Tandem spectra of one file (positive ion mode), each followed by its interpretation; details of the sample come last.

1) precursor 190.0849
strong (>30%): 130.064 [C9H8N+ (loss of C2H4O2)] 144.080 [C10H10N+ (loss of CH2O2)]
medium (5-30%): 103.054 [C8H7+ (loss of C3H5NO2)] 117.067 118.064 [C8H8N+ (loss of C3H4O2)] 131.068 132.079 [C9H10N+ (loss of C2H2O2)] 143.072 172.075 [C11H10NO+ (loss of H2O)] 177.054 190.086 [C11H12NO2+ precursor]
weak (<5%): 115.053 [C9H7+ (loss of C2H5NO2)] 145.081 168.050
Annotation: Likely formula C11H11NO2 ([M+H]+, ion C11H12NO2+). Class: Indoles and derivatives. Estimated probability 0.88. RT = 1.1 min.
Chance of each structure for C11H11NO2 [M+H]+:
2-hydroxy-3-(1H-indol-3-yl)propanal, O=CC(O)Cc1c[nH]c2ccccc12 (0.25)
2-hydroxy-3-(1H-indol-2-yl)propanal, O=CC(O)Cc1cc2ccccc2[nH]1 (0.05)
something else (0.70)

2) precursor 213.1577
strong (>30%): 72.080 [C4H10N+] 86.095 [C5H12N+] 140.142 [C9H18N+ (loss of C2H3NO2)] 185.164 [C10H21N2O+ (loss of CO)] 211.143 213.159 [C11H21N2O2+ precursor]
medium (5-30%): 70.064 [C4H8N+] 84.080 [C5H10N+] 98.059 [C5H8NO+] 100.074 [C5H10NO+] 114.090 [C6H12NO+ (loss of C5H9NO)] 154.073 168.137 [C10H18NO+ (loss of CH3NO)]
weak (<5%): 113.033 [C4H5N2O2+]
Annotation: The ion is C11H21N2O2+. Class: Carboxylic acids and derivatives. Estimated probability 0.92. RT = 4.8 min

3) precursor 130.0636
strong (>30%): 130.064 [C9H8N+ precursor]
medium (5-30%): 77.037 [C6H5+ (loss of C3H3N)] 103.054 [C8H7+ (loss of HCN)]
weak (<5%): 102.047
Annotation: The ion is C9H8N+. Estimated probability 0.99. RT = 5.1 min

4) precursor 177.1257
strong (>30%): 131.085 [C10H11+ (loss of C2H6O)] 177.126 [C12H17O+ precursor]
medium (5-30%): 91.053 [C7H7+ (loss of C5H10O)] 103.053 [C8H7+ (loss of C4H10O)] 116.061 117.068 [C9H9+ (loss of C3H8O)] 119.085 [C9H11+ (loss of C3H6O)] 130.064 132.088 159.116 [C12H15+ (loss of H2O)]
weak (<5%): 115.053 [C9H7+ (loss of C3H10O)] 147.080 [C10H11O+ (loss of C2H6)] 149.096 [C10H13O+ (loss of C2H4)] 175.086
Annotation: Likely formula C12H16O ([M+H]+, ion C12H17O+). Estimated probability 0.95. RT = 5.2 min

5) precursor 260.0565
strong (>30%): 83.059 [C4H7N2+] 109.039 [C5H5N2O+] 127.049 178.005 [C9H5ClNO+ (loss of C4H6N2)] 260.058 [C13H11ClN3O+ precursor]
medium (5-30%): 110.042 150.009 [C8H5ClN+] 179.007 180.002
weak (<5%): 128.052
Annotation: Likely formula C13H10ClN3O ([M+H]+, ion C13H11ClN3O+). Estimated probability 0.98. RT = 5.6 min

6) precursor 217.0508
strong (>30%): 182.083 217.052 [C12H10ClN2+ precursor]
medium (5-30%): 154.064 [C11H8N+ (loss of CH2ClN)] 181.076 [C12H9N2+ (loss of HCl)] 183.086
weak (<5%): 97.076 140.048 [C10H6N+ (loss of C2H4ClN)] 155.066
Annotation: Likely formula C12H9ClN2 ([M+H]+, ion C12H10ClN2+). Estimated probability 0.92. RT = 5.6 min.
Chance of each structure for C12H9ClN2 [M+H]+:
6-chloro-1-methyl-9H-pyrido[3,4-b]indole, Cc1nccc2c1[nH]c1ccc(Cl)cc12 (0.16)
ClCc1nccc2c1[nH]c1ccccc12 (in silico) (0.11)
7-chloro-1-methyl-9H-pyrido[3,4-b]indole, Cc1nccc2c1[nH]c1cc(Cl)ccc12 (0.08)
3-chloro-1-methyl-9H-pyrido[3,4-b]indole, Cc1nc(Cl)cc2c1[nH]c1ccccc12 (0.03)
something else (0.62)

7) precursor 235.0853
strong (>30%): 206.083 207.090 [C14H11N2+ (loss of CO)] 235.085 [C15H11N2O+ precursor]
medium (5-30%): 91.054 [C7H7+] 108.079 177.101 205.077 [C14H9N2+ (loss of CH2O)] 208.094
weak (<5%): 118.065 120.079 130.064 164.026 219.146
Annotation: Likely formula C15H10N2O ([M+H]+, ion C15H11N2O+). Estimated probability 0.97. RT = 5.8 min

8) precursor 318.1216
strong (>30%): 318.123 [C19H16N3O2+ precursor]
medium (5-30%): 171.091 [C11H11N2+] 182.083
weak (<5%): 130.065 [C9H8N+] 144.080 [C10H10N+] 154.065 [C11H8N+] 172.093 181.075 [C12H9N2+] 183.086 272.118 [C18H14N3+ (loss of CH2O2)] 273.102 [C18H13N2O+ (loss of CH3NO)] 273.125 274.134 [C18H16N3+ (loss of CO2)] 303.100
Annotation: The ion is C19H16N3O2+. Estimated probability 0.95. RT = 5.8 min

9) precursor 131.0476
strong (>30%): 103.053 [C8H7+ (loss of CO)] 131.048 [C9H7O+ precursor]
medium (5-30%): 77.038 [C6H5+ (loss of C3H2O)] 102.045 104.056
Annotation: The ion is C9H7O+. Estimated probability 1.00. RT = 6.3 min.
Chance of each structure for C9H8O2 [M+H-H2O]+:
Cinnamic acid, O=C(O)C=Cc1ccccc1 (0.30)
something else (0.70)

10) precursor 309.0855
strong (>30%): 206.083 263.081 [C16H11N2O2+ (loss of CH2O2)] 309.086 [C17H13N2O4+ precursor]
medium (5-30%): 162.053 [C9H8NO2+] 174.054 [C10H8NO2+] 180.079 [C13H10N+] 207.090 [C14H11N2+] 217.076 [C15H9N2+ (loss of C2H4O4)] 234.078 235.085 [C15H11N2O+ (loss of C2H2O3)] 264.085 281.093 [C16H13N2O3+ (loss of CO)] 291.076 [C17H11N2O3+ (loss of H2O)] 307.107
Annotation: Likely formula C17H12N2O4 ([M+H]+, ion C17H13N2O4+). Class: Harmala alkaloids. Estimated probability 0.96. RT = 6.6 min.
Chance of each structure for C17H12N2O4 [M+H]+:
Flazin, O=C(O)c1cc2c([nH]c3ccccc32)c(-c2ccc(CO)o2)n1 (0.38)
Chaetominedione, O=c1[nH]c(=O)c(-c2ccc(CO)o2)c2[nH]c3ccccc3cc1-2 (0.10)
O=C(O)c1cccc2[nH]c(C=Cc3ccc4c(c3)OOC4)nc12 (0.08)
O=C1c2ncccc2-c2[nH]c(=O)c3cc(CO)c(CO)cc3c21 (0.03)
something else (0.41)

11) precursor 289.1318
strong (>30%): 289.133 [C19H17N2O+ precursor]
medium (5-30%): 144.043 [C9H6NO+] 162.054 245.107 [C17H13N2+ (loss of C2H4O)] 246.114 274.110
weak (<5%): 256.099 261.099 [C17H13N2O+ (loss of C2H4)] 273.100 [C18H13N2O+ (loss of CH4)] 275.114
Annotation: Likely formula C19H16N2O ([M+H]+, ion C19H17N2O+). Estimated probability 0.90. RT = 6.9 min

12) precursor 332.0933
strong (>30%): 215.035 [C12H8ClN2+] 332.095 [C20H15ClN3+ precursor]
medium (5-30%): 130.065 [C9H8N+] 179.059 180.067 216.040 217.033 297.124
Annotation: Likely formula C20H14ClN3 ([M+H]+, ion C20H15ClN3+). Estimated probability 0.95. RT = 7.9 min.
Chance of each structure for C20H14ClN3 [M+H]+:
Clc1ccc2c(c1)[nH]c1c(Cc3c[nH]c4ccccc34)nccc12 (in silico) (0.09)
Clc1ccc2[nH]c3c(Cc4c[nH]c5ccccc45)nccc3c2c1 (in silico) (0.09)
5-chloro-3-[4-(1H-indol-3-yl)-1H-pyrrol-3-yl]-1H-indole, Clc1ccc2[nH]cc(-c3c[nH]cc3-c3c[nH]c4ccccc34)c2c1 (0.03)
something else (0.79)

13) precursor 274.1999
strong (>30%): 120.065 [C4H10NO3+]
medium (5-30%): 74.059 [C3H8NO+] 95.085 [C7H11+] 102.054 [C4H8NO2+] 155.143 [C10H19O+] 256.190 [C14H26NO3+ (loss of H2O)] 274.202 [C14H28NO4+ precursor]
weak (<5%): 81.069 121.069
Annotation: Likely formula C14H27NO4 ([M+H]+, ion C14H28NO4+). Class: Carboxylic acids and derivatives. Estimated probability 0.96. RT = 8.4 min.
Chance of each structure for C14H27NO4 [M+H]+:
Thr-C10:0, CCCCCCCCCC(=O)NC(C(=O)O)C(C)O (in silico) (0.11)
something else (0.89)

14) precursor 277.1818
strong (>30%): 259.172 [C14H27O2S+ (loss of H2O)]
medium (5-30%): 69.069 [C5H9+] 81.069 [C6H9+] 83.085 [C6H11+] 95.085 [C7H11+] 97.100 [C7H13+] 260.174
Annotation: Likely formula C14H28O3S ([M+H]+, ion C14H29O3S+). Estimated probability 0.93. RT = 8.5 min.
Chance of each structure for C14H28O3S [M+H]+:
2-dodecylsulfinylacetic acid, CCCCCCCCCCCCS(=O)CC(=O)O (0.11)
2-(2-hydroxydodecylsulfanyl)acetic acid, CCCCCCCCCCC(O)CSCC(=O)O (0.03)
something else (0.86)

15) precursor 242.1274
strong (>30%): 200.117 [C12H14N3+ (loss of C2H2O)] 242.128 [C14H16N3O+ precursor]
medium (5-30%): 97.075 [C5H9N2+] 198.101 [C12H12N3+ (loss of C2H4O)] 201.120 209.094 224.118 [C14H14N3+ (loss of H2O)]
weak (<5%): 107.060 [C6H7N2+] 118.065 [C8H8N+] 120.044 [C7H6NO+] 125.070 [C6H9N2O+] 183.091 [C12H11N2+ (loss of C2H5NO)] 197.098 199.106
Annotation: Likely formula C14H15N3O ([M+H]+, ion C14H16N3O+). Class: Organooxygen compounds. Estimated probability 0.98. RT = 9.5 min

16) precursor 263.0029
strong (>30%): 178.005 [C9H5ClNO+ (loss of C3H3NS)]
medium (5-30%): 86.005 [C3H4NS+] 111.984 [C4H2NOS+] 179.008 180.002 263.003 [C12H8ClN2OS+ precursor]
weak (<5%): 150.010 [C8H5ClN+]
Annotation: Likely formula C12H7ClN2OS ([M+H]+, ion C12H8ClN2OS+). Class: Indoles and derivatives. Estimated probability 0.99. RT = 9.7 min

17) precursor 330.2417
strong (>30%): 330.242 [C21H32NO2+ precursor]
medium (5-30%): 104.048 [C7H6N+] 117.070 [C9H9+] 128.061 143.085 [C11H11+] 204.100 [C12H14NO2+] 268.206 [C19H26N+ (loss of C2H6O2)] 312.231 [C21H30NO+ (loss of H2O)]
weak (<5%): 230.117 [C14H16NO2+]
Annotation: The ion is C21H32NO2+. Estimated probability 0.94. RT = 10.9 min

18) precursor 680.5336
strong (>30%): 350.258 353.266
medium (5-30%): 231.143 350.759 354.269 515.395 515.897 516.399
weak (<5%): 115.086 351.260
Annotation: No confident match or formula. RT = 14.6 min

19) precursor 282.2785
strong (>30%): 282.279 [C18H36NO+ precursor]
medium (5-30%): 81.069 [C6H9+] 83.085 [C6H11+] 95.084 [C7H11+] 97.064 [C6H9O+] 97.101 [C7H13+] 100.076 [C5H10NO+] 107.085 [C8H11+] 111.116 [C8H15+] 114.090 [C6H12NO+] 135.116 [C10H15+] 173.083 247.240 [C18H31+ (loss of H2O + NH3)] 265.252 [C18H33O+ (loss of NH3)]
Annotation: The ion is C18H36NO+. Estimated probability 0.99. RT = 14.8 min

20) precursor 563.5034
strong (>30%): 81.069 [C6H9+] 83.085 [C6H11+] 85.100 [C6H13+] 95.085 [C7H11+] 97.100 [C7H13+] 109.100 [C8H13+]
medium (5-30%): 69.069 [C5H9+] 71.084 [C5H11+] 93.069 [C7H9+] 107.084 [C8H11+] 121.100 [C9H13+] 123.116 [C9H15+] 135.117 [C10H15+] 563.503 [C36H67O4+ precursor]
Annotation: Likely formula C36H68O5 ([M+H-H2O]+, ion C36H67O4+). Class: Glycerolipids. Estimated probability 0.91. RT = 15.0 min

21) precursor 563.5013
strong (>30%): 81.069 [C6H9+] 83.085 [C6H11+] 85.100 [C6H13+] 95.085 [C7H11+] 97.100 [C7H13+] 109.100 [C8H13+]
medium (5-30%): 69.069 [C5H9+] 71.085 [C5H11+] 79.053 [C6H7+] 93.069 [C7H9+] 107.085 [C8H11+] 121.100 [C9H13+] 135.116 [C10H15+] 563.503 [C36H67O4+ precursor]
Annotation: The ion is C36H67O4+. Class: Glycerolipids. Estimated probability 0.99. RT = 17.9 min

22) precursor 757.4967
strong (>30%): 195.002 [C3H9NaO6P+] 757.497 [C39H75NaO10P+ precursor]
medium (5-30%): 149.044 [C5H9O5+] 221.082 [C12H13O4+] 281.049 299.061
weak (<5%): 73.046 147.064 176.991 [C3H7NaO5P+] 563.501
Annotation: Tentative composition C39H75NaO10P+. RT = 20.2 min

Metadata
Species: Burkholderia
Mass spectrometer: impact
Extract: ethyl acetate
Time: 48 h
Medium: LB
Project: Burkholderia trimethoprim LB
Keywords: Burkholderia, Trimethoprim
